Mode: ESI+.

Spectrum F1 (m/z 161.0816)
> 60 %: 161.082 [C8H9N4+ precursor], 120.056 [C6H6N3+] | 25–60 %: 121.064 [C6H7N3+•] | 5–25 %: 138.066, 134.071 [C7H8N3+], 93.045 [C5H5N2+], 79.029 [C4H3N2+] | ≤ 5 %: 133.063, 68.050 [C4H6N+], 119.060
Interpretation: Composition C8H9N4+; not identified further. Retention time: 10.0 min.

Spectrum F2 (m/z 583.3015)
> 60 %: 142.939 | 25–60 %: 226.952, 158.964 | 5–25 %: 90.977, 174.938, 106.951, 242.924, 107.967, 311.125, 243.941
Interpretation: Unassigned. Retention time: 10.0 min.

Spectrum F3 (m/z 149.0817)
> 60 %: 67.029 [C3H3N2+] | 5–25 %: 149.082 [C7H9N4+ precursor], 108.068 [C6H8N2+•], 107.060 [C6H7N2+], 108.056 [C5H6N3+], 122.071 [C6H8N3+] | ≤ 5 %: 66.034, 109.076, 68.050, 140.081
Interpretation: Composition C7H9N4+; not identified further. Retention time: 10.1 min.

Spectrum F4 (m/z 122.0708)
> 60 %: 82.053 | 25–60 %: 122.071 [C6H8N3+ precursor] | 5–25 %: 81.045 [C4H5N2+], 95.060 [C5H7N2+] | ≤ 5 %: 120.056, 54.034 [C3H4N+], 68.050
Interpretation: Composition C6H8N3+; not identified further. Retention time: 10.1 min.

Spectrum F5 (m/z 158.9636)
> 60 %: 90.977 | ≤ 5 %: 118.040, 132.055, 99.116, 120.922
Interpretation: No annotation. Retention time: 10.1 min.

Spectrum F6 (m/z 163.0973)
> 60 %: 163.098 [C8H11N4+ precursor], 122.071 [C6H8N3+] | 25–60 %: 54.034 [C3H4N+], 81.045 [C4H5N2+], 136.087 [C7H10N3+] | 5–25 %: 140.082, 123.079 [C6H9N3+•], 121.064, 82.053, 95.060 [C5H7N2+]
Interpretation: Composition C8H11N4+; not identified further. Retention time: 10.2 min.

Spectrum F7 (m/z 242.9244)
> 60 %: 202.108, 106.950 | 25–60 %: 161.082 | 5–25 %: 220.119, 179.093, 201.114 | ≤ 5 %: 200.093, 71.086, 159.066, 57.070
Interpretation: No confident match or formula. Retention time: 10.5 min.

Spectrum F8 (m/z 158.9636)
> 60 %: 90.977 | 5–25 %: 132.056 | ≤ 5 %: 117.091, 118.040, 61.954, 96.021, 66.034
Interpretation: Unassigned. Retention time: 10.5 min.

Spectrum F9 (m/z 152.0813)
> 60 %: 152.082 [C7H10N3O+ precursor] | 25–60 %: 110.071 [C5H8N3+], 122.071 [C6H8N3+] | 5–25 %: 83.060 [C4H7N2+], 111.055 [C5H7N2O+], 97.076 [C5H9N2+], 111.079, 69.045 [C3H5N2+], 109.076 [C6H9N2+], 134.071 [C7H8N3+]
Interpretation: Composition C7H10N3O+; not identified further. Retention time: 10.6 min.

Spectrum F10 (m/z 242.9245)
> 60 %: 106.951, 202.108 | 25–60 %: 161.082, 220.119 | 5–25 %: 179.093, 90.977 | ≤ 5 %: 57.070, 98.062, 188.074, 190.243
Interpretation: Not annotated. Retention time: 10.6 min.

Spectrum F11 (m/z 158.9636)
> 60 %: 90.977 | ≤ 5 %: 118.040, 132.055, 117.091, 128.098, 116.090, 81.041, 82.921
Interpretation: Unknown. Retention time: 10.6 min.

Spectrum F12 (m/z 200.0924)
> 60 %: 160.074 [C8H8N4+•], 159.067 [C8H7N4+], 200.093 [C10H10N5+ precursor], 90.977 | 25–60 %: 118.040 [C6H4N3+] | 5–25 %: 136.050, 132.056 [C7H6N3+], 173.082 [C9H9N4+], 66.034 [C4H4N+], 74.096
Interpretation: Composition C10H10N5+; not identified further. Retention time: 10.7 min.

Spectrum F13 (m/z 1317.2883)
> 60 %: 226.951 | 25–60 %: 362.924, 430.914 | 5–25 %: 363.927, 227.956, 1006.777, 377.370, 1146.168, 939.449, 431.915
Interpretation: Unassigned. Retention time: 11.8 min.

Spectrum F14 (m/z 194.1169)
> 60 %: 194.117 [C11H16NO2+ precursor] | 25–60 %: 135.044 [C8H7O2+] | 5–25 %: 58.065 [C3H8N+], 135.117 [C10H15+] | ≤ 5 %: 60.045 [C2H6NO+], 93.070, 152.143, 60.081, 69.907, 148.115
Interpretation: Composition C11H16NO2+; not identified further. Retention time: 11.9 min.
Structure candidates for C11H16NO2 [M]+, most likely first: (4-carboxyphenyl)methyl-trimethylazanium, C[N+](C)(C)Cc1ccc(C(=O)O)cc1, p=0.30 | something else, p=0.70

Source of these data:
Species: Mandrillus sphinx
MS platform: Q Exactive
Preparation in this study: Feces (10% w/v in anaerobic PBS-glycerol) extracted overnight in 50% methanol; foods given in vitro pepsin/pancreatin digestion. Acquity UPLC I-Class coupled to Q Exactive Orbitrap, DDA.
Extract: 50% methanol
Material: feces
Method: LC-MS/MS, Q Exactive, DDA
Title: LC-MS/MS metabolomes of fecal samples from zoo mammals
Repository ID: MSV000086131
